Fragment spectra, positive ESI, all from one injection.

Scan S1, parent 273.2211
51.0233	314	C4H3+
53.0389	115	C4H5+
55.0545	117	C4H7+
65.0387	340	C5H5+
79.0542	330	C6H7+
81.0699	244	C6H9+
91.0542	319	C7H7+
91.9234	136
95.0490	143	C6H7O+
95.0854	112	C7H11+
105.0701	339	C8H9+
119.0855	123	C9H11+
131.0853	116	C10H11+
133.1010	122	C10H13+
135.1166	135	C10H15+
145.1012	245	C11H13+
147.1158	195	C11H15+
173.1319	151	C13H17+
199.1485	123	C15H19+ (C4H10O lost)
215.1798	224	C16H23+ (C3H6O lost)
255.2106	999	C19H27+ (H2O lost)
273.2208	440	precursor
What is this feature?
The ion is C19H29O+. Estimated probability 1.00. It comes off at 518 s.

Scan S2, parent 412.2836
53.0389	137	C4H5+
55.0546	140	C4H7+
65.0388	125	C5H5+
67.0544	171	C5H7+
76.0394	422	C2H6NO2+
79.0543	306	C6H7+
81.0699	319	C6H9+
91.0542	447	C7H7+
93.0698	196	C7H9+
95.0492	209	C6H7O+
105.0699	176	C8H9+
107.0855	101	C8H11+
115.0542	124	C9H7+
128.0621	162	C10H8+•
141.0697	106	C11H9+
145.1012	97	C11H13+
158.0814	108	C7H12NO3+
209.1325	129	C16H17+
211.1473	107	C16H19+
319.2417	151	C24H31+ (C2H7NO3 lost)
337.2512	337	C24H33O+ (C2H5NO2 lost)
412.2846	999	precursor
Best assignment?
The ion is C26H38NO3+. Estimated probability 0.93. It comes off at 533 s.

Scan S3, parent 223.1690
51.0233	145	C4H3+
51.9403	283
53.0026	135	C3HO+
55.0546	208	C4H7+
56.9650	246
67.0543	530	C5H7+
67.9350	211
69.0700	113	C5H9+
79.0541	310	C6H7+
81.0699	999	C6H9+
91.0543	108	C7H7+
93.0697	169	C7H9+
95.0855	613	C7H11+
107.0857	232	C8H11+
109.1012	362	C8H13+
132.9587	213
155.9744	107
163.1481	109	C12H19+ (C2H4O2 lost)
187.1485	131	C14H19+ (2 H2O lost)
200.9725	265
205.1585	134	C14H21O+ (H2O lost)
223.1687	305	precursor
Which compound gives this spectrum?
The ion is C14H23O2+. Estimated probability 1.00. It comes off at 616 s.

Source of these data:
Organism or sample type: Homo sapiens
Mass spectrometer: Q Exactive
Study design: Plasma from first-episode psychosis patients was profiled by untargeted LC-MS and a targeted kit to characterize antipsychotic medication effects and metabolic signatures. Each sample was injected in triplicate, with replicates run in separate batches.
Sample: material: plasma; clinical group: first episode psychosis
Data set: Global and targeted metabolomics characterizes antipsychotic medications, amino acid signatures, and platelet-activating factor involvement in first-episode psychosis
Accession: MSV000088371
